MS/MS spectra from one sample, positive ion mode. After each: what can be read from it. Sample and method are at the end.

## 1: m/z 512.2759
[512.277, 28] [C28H38N3O6+ (precursor)] / [337.230, 3] / [336.228, 12] [C18H30N3O3+] / [322.214, 10] [C17H28N3O3+] / [319.203, 5] [C18H27N2O3+] /
[249.131, 4] / [248.128, 32] [C14H18NO3+] / [234.113, 8] [C13H16NO3+] / [192.074, 12] / [191.071, 100] [C11H11O3+] /
[178.059, 4] / [177.055, 31] [C10H9O3+] / [163.076, 5] / [146.166, 2] [C7H20N3+] / [145.028, 7] [C9H5O2+]
Interpretation: Level 3: related to the [M+H]+ ion of Di-feruloyl-spermidine, COc1cc(C=CC(=O)NCCCCNCCCNC(=O)C=Cc2ccc(O)c(OC)c2)ccc1O, with +CH2 (+14.0157 Da). Likely C28H37N3O6, observed as [M+H]+. Treat the relationship as a lead only. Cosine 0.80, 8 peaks. Eluted at 4.1 min.

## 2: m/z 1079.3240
[604.139, 2] / [603.135, 4] [C28H27O15+] / [595.165, 3] / [501.101, 5] / [485.164, 4] /
[450.109, 4] / [449.107, 12] / [340.115, 4] / [339.109, 13] [C16H19O8+] / [323.116, 3] /
[321.097, 4] [C16H17O7+] / [318.068, 3] / [317.069, 11] / [288.058, 20] / [287.055, 100] [C15H11O6+] /
[178.059, 6] / [177.055, 74] [C10H9O3+] / [147.045, 4] [C9H7O2+] / [145.028, 2] / [129.057, 4]
Interpretation: C49H59O27+; most likely C49H58O27 as [M+H]+. No structure assigned. Likely class: Flavonoids. Eluted at 4.0 min.
Candidates for C49H58O27 [M+H]+, with the chance of each: COc1cc(C=CC(=O)OCC2OC(Oc3cc(O)c4c(=O)c(OC5OC(COC6OC(C)C(O)C(O)C6O)C(O)C(O)C5OC5OC(C)C(O)C(O)C5O)c(-c5ccc(O)cc5)oc4c3)C(O)C(O)C2O)ccc1O (in silico) 10% | COc1cc(C=CC(=O)OCC2OC(OC3C(Oc4c(-c5ccc(O)cc5)oc5cc(OC6OC(C)C(O)C(O)C6O)cc(O)c5c4=O)OC(COC4OC(C)C(O)C(O)C4O)C(O)C3O)C(O)C(O)C2O)ccc1O (in silico) 4% | COc1cc(C=CC(=O)OCC2OC(Oc3cc(O)c4c(=O)c(OC5OC(COC6OC(C)C(O)C(O)C6O)C(O)C(O)C5O)c(-c5ccc(O)cc5)oc4c3)C(OC3OC(C)C(O)C(O)C3O)C(O)C2O)ccc1O (in silico) 3% | other 83%

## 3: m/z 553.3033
[536.278, 7] / [469.217, 31] / [468.213, 100] [C25H30N3O6+] / [440.216, 8] / [424.223, 13] [C24H30N3O4+] /
[384.199, 8] / [383.199, 22] / [321.145, 7] [C16H21N2O5+] / [295.168, 9] / [282.115, 10] /
[276.143, 8] / [275.139, 16] [C15H19N2O3+] / [270.114, 12] [C16H16NO3+] / [259.142, 28] / [243.150, 7] [C15H19N2O+] /
[242.120, 12] / [233.164, 12] [C14H21N2O+] / [232.156, 21] / [231.148, 11] / [188.145, 40] /
[186.128, 9] [C13H16N+] / [182.080, 9] / [164.071, 15] [C9H10NO2+] / [146.059, 22] [C7H6N4+•] / [141.104, 9] /
[136.077, 6] [C8H10NO+] / [120.082, 10] / [86.097, 32] [C5H12N+]
Interpretation: C30H41N4O6+; most likely C30H40N4O6 as [M+H]+. No structure assigned. Eluted at 4.0 min.

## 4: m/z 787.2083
[339.108, 9] [C16H19O8+] / [321.098, 8] [C16H17O7+] / [318.070, 4] / [317.066, 26] [C16H13O7+] / [178.058, 11] /
[177.055, 100] [C10H9O3+] / [145.029, 8] [C9H5O2+]
Interpretation: Ion formula C37H39O19+; adduct and structure open. Likely class: Flavonoids. Eluted at 4.5 min.

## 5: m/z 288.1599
[288.160, 44] [C17H22NO3+ (precursor)] / [201.055, 3] / [153.115, 6] / [152.106, 4] [C9H14NO+ (*CC=CC(=O)N1CCCCC1)] / [138.091, 26] [C8H12NO+ (*C=CC(=O)N1CCCCC1)] /
[136.046, 5] / [135.045, 100] [C8H7O2+ methylenedioxybenzyl or methoxybenzoyl] / [112.077, 3]
Interpretation: [M+H]+, C17H21NO3, O1COc2cc(CCC=CC(=O)N3CCCCC3)ccc21, Piperanine [level 2]. Compound class: Benzodioxoles. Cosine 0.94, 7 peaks. Eluted at 5.9 min.

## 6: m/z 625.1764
[623.033, 2] / [622.030, 10] / [319.072, 3] / [318.070, 18] / [317.066, 100] [C16H13O7+] /
[85.029, 2] [C4H5O2+]
Interpretation: Level 2: isorhamnetin-3-O-rutinoside | C28H32O16 | [M+H]+ | COc1cc(-c2oc3cc(O)cc(O)c3c(=O)c2OC2OC(COC3OC(C)C(O)C(O)C3O)C(O)C(O)C2O)ccc1O Could also be Isorhamnetin 3-O-neohesperidoside (COc1cc(-c2oc3cc(O)cc(O)c3c(=O)c2OC2OC(CO)C(O)C(O)C2OC2OC(C)C(O)C(O)C2O)ccc1O). Class: Flavonoids. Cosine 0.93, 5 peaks. Eluted at 4.0 min.

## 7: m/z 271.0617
[271.061, 100] [C15H11O5+ (precursor)] / [253.050, 7] [C15H9O4+] / [225.059, 2] / [169.014, 4] [C7H5O5+] / [141.019, 3] [C6H5O4+] /
[123.008, 16]
Interpretation: C15H10O5, seen as [M+H]+. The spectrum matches Baicalein, O=c1cc(-c2ccccc2)oc2cc(O)c(O)c(O)c12 (MSI level 2). Class: Phenylpropanoids and polyketides > Flavonoids. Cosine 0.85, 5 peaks. Eluted at 5.1 min.

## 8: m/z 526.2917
[526.292, 24] [C29H40N3O6+ (precursor)] / [336.229, 4] / [262.145, 3] / [249.132, 5] / [248.129, 30] [C14H18NO3+] /
[192.074, 13] / [191.071, 100] [C11H11O3+] / [163.076, 4]
Interpretation: C29H40N3O6+; most likely C29H39N3O6 as [M+H]+. No structure assigned. Eluted at 4.5 min.
Candidates for C29H39N3O6 [M+H]+, with the chance of each: COc1ccc(C=CC(=O)NCCCCNCCCNC(=O)C=Cc2ccc(OC)c(OC)c2)cc1OC (in silico) 21% | other 79%

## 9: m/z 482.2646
[482.266, 28] [C27H36N3O5+ (precursor)] / [336.229, 8] [C18H30N3O3+] / [319.204, 3] / [292.205, 3] / [249.133, 10] /
[248.129, 45] [C14H18NO3+] / [218.121, 4] / [204.104, 2] / [192.075, 15] / [191.071, 100] [C11H11O3+] /
[163.077, 4] / [148.048, 4] / [147.044, 15] [C9H7O2+]
Interpretation: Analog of Dicoumaroyl Spermidine (O=C(C=Cc1ccc(O)cc1)NCCCCNCCCNC(=O)C=Cc1ccc(O)cc1); mass difference +44.0262, +C2H4O. Formula C27H35N3O5, [M+H]+. The formula is firmer than the structure. Eluted at 4.2 min.

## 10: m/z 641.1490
[638.372, 6] / [339.109, 4] / [321.095, 5] / [317.064, 9] / [304.052, 6] /
[303.050, 20] [C15H11O7+] / [229.150, 6] / [191.069, 8] / [178.057, 6] / [177.055, 100] [C10H9O3+] /
[164.042, 4] / [163.040, 23] [C9H7O3+] / [145.028, 10]
Interpretation: C31H29O15+; most likely C31H28O15 as [M+H]+. No structure assigned. Likely class: Flavonoids. Eluted at 4.4 min.
Candidates for C31H28O15 [M+H]+, with the chance of each: Quercetin-3-O-(6"-feruloyl)-.beta.-galactopyranoside, COc1cc(C=CC(=O)OCC2OC(Oc3c(-c4ccc(O)c(O)c4)oc4cc(O)cc(O)c4c3=O)C(O)C(O)C2O)ccc1O 24% | COc1ccc(C=CC(=O)OCC2OC(Oc3c(-c4ccc(O)c(O)c4)oc4cc(O)cc(O)c4c3=O)C(O)C(O)C2O)cc1O (in silico) 17% | other 59%

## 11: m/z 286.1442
[286.145, 14] [C17H20NO3+ (precursor)] / [202.059, 11] / [201.055, 100] [C12H9O3+ (*C(=O)C=CC=Cc1ccc2c(c1)OCO2)] / [173.059, 9] [C11H9O2+ (*C=CC=Cc1ccc2c(c1)OCO2)] / [172.047, 2] /
[171.045, 22] [C11H7O2+] / [159.044, 6] [C10H7O2+] / [151.099, 4] / [144.053, 3] / [143.049, 26] [C10H7O+] /
[136.048, 3] / [135.044, 34] [C8H7O2+] / [115.055, 20] [C9H7+] / [112.076, 4] [C6H10NO+ (*C(=O)N1CCCCC1)]
Interpretation: C17H19NO3, seen as [M+H]+. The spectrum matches Piperine, O=C(C=CC=Cc1ccc2c(c1)OCO2)N1CCCCC1 (MSI level 2). Belongs to Alkaloids and derivatives. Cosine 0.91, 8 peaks. Eluted at 6.0 min.

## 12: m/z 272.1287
[272.130, 16] [C16H18NO3+ (precursor)] / [202.058, 10] / [201.055, 100] [C12H9O3+ (*C(=O)C=CC=Cc1ccc2c(c1)OCO2)] / [173.059, 10] [C11H9O2+ (*C=CC=Cc1ccc2c(c1)OCO2)] / [171.044, 25] [C11H7O2+] /
[159.043, 8] / [144.053, 5] / [143.050, 28] [C10H7O+] / [137.085, 8] / [135.044, 53] [C8H7O2+] /
[115.054, 32] [C9H7+] / [115.029, 3] / [98.058, 3]
Interpretation: Level 2: Piperyline | C16H17NO3 | [M+H]+ | O=C(C=CC=Cc1ccc2c(c1)OCO2)N1CCCC1. Belongs to Organoheterocyclic compounds / Benzodioxoles. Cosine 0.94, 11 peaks. Eluted at 5.6 min.

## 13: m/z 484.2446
[484.243, 56] [C26H34N3O6+ (precursor)] / [467.221, 3] / [323.216, 5] / [322.213, 22] [C17H28N3O3+] / [309.200, 7] /
[308.197, 35] [C16H26N3O3+] / [305.187, 6] / [291.172, 5] / [248.129, 3] [C14H18NO3+] / [237.125, 2] /
[236.120, 2] / [235.116, 13] / [234.113, 75] / [221.102, 5] / [220.098, 28] [C12H14NO3+] /
[178.058, 12] / [177.055, 100] [C10H9O3+] / [164.043, 4] / [163.039, 34] [C9H7O3+] / [146.164, 3] /
[146.033, 3] / [145.028, 21] / [129.138, 3]
Interpretation: Tentative: Caffeoyl,feruloyl-spermidine (C26H33N3O6, [M+H]+), N(CCCNCCCCNC(=O)C=Cc1ccc(O)c(OC)c1)C(=O)C=Cc1ccc(O)c(O)c1, or a close isomer. Belongs to Phenylpropanoids and polyketides > Cinnamic acids and derivatives. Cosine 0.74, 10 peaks. Eluted at 3.7 min.

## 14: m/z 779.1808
[779.180, 100] [C36H36NaO18+ (precursor)] / [494.137, 13] / [493.132, 69] [C21H26NaO12+] / [464.120, 4] / [463.112, 6] /
[361.094, 11] / [308.035, 4] / [299.079, 5] / [178.063, 5] / [177.055, 18] [C10H9O3+]
Interpretation: C36H36NaO18+; most likely C36H36O18 as [M+Na]+. No structure assigned. Likely class: Flavonoids. Eluted at 4.5 min.

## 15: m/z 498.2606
[498.260, 35] [C27H36N3O6+ (precursor)] / [323.216, 8] / [322.213, 33] [C17H28N3O3+] / [305.187, 8] [C17H25N2O3+] / [248.128, 9] /
[235.116, 7] / [234.113, 49] [C13H16NO3+ (*CCCNC(=O)C=Cc1ccc(O)c(OC)c1)] / [191.070, 10] / [178.059, 11] / [177.055, 100] [C10H9O3+ feruloyl acylium] /
[146.165, 3] [C7H20N3+] / [146.033, 2] / [145.029, 21] [C9H5O2+] / [117.034, 2]
Interpretation: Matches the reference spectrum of Di-feruloyl-spermidine. Formula C27H35N3O6, ion [M+H]+, structure COc1cc(C=CC(=O)NCCCCNCCCNC(=O)C=Cc2ccc(O)c(OC)c2)ccc1O. (Benzenoids > Phenols). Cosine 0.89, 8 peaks. Eluted at 3.9 min.

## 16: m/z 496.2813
[496.282, 30] [C28H38N3O5+ (precursor)] / [479.257, 2] / [478.273, 2] / [306.218, 3] / [249.132, 6] /
[248.128, 34] [C14H18NO3+] / [232.134, 5] [C14H18NO2+] / [218.118, 14] [C13H16NO2+] / [192.075, 12] / [191.071, 100] [C11H11O3+] /
[163.075, 5] [C10H11O2+] / [162.064, 8] / [161.060, 59] [C10H9O2+] / [133.064, 4]
Interpretation: Ion formula C28H38N3O5+; adduct and structure open. Eluted at 4.7 min.

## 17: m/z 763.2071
[763.205, 100] [C33H40NaO19+ (precursor)] / [633.109, 7] [C26H26NaO17+] / [617.149, 2] / [616.103, 1] / [615.104, 4] /
[503.019, 2] / [487.047, 2] / [479.163, 3] / [478.162, 11] / [477.158, 55] [C18H30NaO13+] /
[379.036, 1] / [365.076, 2] / [347.063, 1] / [331.100, 15] [C12H20NaO9+] / [309.036, 2] /
[308.031, 2] / [288.046, 1] / [287.057, 9] / [219.019, 2] / [191.074, 1] /
[147.065, 2] [C6H11O4+] / [129.057, 2] / [85.030, 2] / [71.049, 1] [C4H7O+]
Interpretation: C33H40O19, [M+Na]+: Clitorin or an isomer (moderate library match). O1C(C)C(O)C(O)C(O)C1OC1C(Oc2c(-c3ccc(O)cc3)oc3cc(O)cc(O)c3c2=O)OC(COC2OC(C)C(O)C(O)C2O)C(O)C1O. Compound class: Phenylpropanoids and polyketides / Flavonoids. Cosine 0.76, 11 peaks. Eluted at 3.7 min.

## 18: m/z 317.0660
[317.067, 100] [C16H13O7+ (precursor)] / [304.046, 2] / [303.045, 9] / [302.043, 58] [C15H10O7+•] / [286.043, 3] /
[285.038, 13] / [284.031, 2] / [275.049, 3] / [274.048, 17] [C14H10O6+•] / [273.039, 10] [C14H9O6+] /
[260.029, 2] / [258.048, 1] / [257.045, 10] [C14H9O5+] / [246.052, 5] / [245.047, 4] /
[230.049, 1] / [229.049, 11] [C13H9O4+] / [228.044, 4] / [218.059, 4] / [217.045, 1] /
[203.036, 1] / [201.053, 2] / [153.018, 21] [C7H5O4+] / [151.037, 2] / [149.060, 1] /
[139.042, 1] / [121.027, 1]
Interpretation: Ion formula C16H13O7+; adduct and structure open. Likely class: Flavonoids. Eluted at 3.8 min.

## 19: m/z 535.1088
[298.215, 3] / [289.062, 5] / [288.058, 18] / [287.056, 100] [C15H11O6+] / [287.006, 3] /
[145.027, 3] / [127.039, 8] [C6H7O3+]
Interpretation: Ion formula C24H23O14+; adduct and structure open. Likely class: Flavonoids. Eluted at 4.1 min.

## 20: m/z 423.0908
[423.090, 100] [C17H20NaO11+ (precursor)] / [380.103, 16] / [379.100, 99] [C16H20NaO9+] / [338.094, 5] / [337.092, 32] [C16H17O8+] /
[337.040, 3] / [272.044, 4] / [271.045, 26] [C11H11O8+] / [245.029, 3] / [239.099, 3] /
[227.127, 11] / [227.053, 9] [C8H12NaO6+] / [209.119, 5] / [203.033, 3] / [191.107, 7] [C12H15O2+] /
[185.118, 3] / [185.043, 5] [C6H10NaO5+] / [181.121, 8] / [176.042, 3] / [175.036, 19] [C8H8NaO3+] /
[174.028, 3] / [169.087, 27] [C9H13O3+] / [167.106, 8] [C10H15O2+] / [167.032, 3] / [163.112, 8] [C11H15O+] /
[127.038, 3] / [121.028, 3] / [107.086, 5] [C8H11+]
Interpretation: C17H20NaO11+; most likely C17H20O11 as [M+Na]+. No structure assigned. Likely class: Organooxygen compounds. Eluted at 3.8 min.
Candidates for C17H20O11 [M+Na]+, with the chance of each: COC(=O)c1ccccc1OC1OC(COC(=O)CC(=O)O)C(O)C(O)C1O (in silico) 21% | other 79%

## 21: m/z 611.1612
[319.072, 3] / [318.070, 17] / [317.066, 100] [C16H13O7+]
Interpretation: Ion formula C27H31O16+; adduct and structure open. Likely class: Flavonoids. Eluted at 3.9 min.

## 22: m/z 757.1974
[340.112, 3] / [339.108, 12] [C16H19O8+] / [321.096, 4] / [317.066, 5] [C16H13O7+] / [288.059, 6] /
[287.056, 38] [C15H11O6+] / [178.059, 11] / [177.055, 100] [C10H9O3+] / [147.044, 8] [C9H7O2+] / [145.029, 7] [C9H5O2+]
Interpretation: Ion formula C36H37O18+; adduct and structure open. Likely class: Flavonoids. Eluted at 4.5 min.

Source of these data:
Source given for the study: food metagenome
MS platform: maXis
Preparation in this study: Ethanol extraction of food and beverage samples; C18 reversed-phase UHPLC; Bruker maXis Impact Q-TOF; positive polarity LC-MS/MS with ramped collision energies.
Material: food and beverage
Method: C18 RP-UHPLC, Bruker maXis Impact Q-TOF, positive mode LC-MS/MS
Extract: ethanol
Data set: Global Foodomics dataset 3500
Accession: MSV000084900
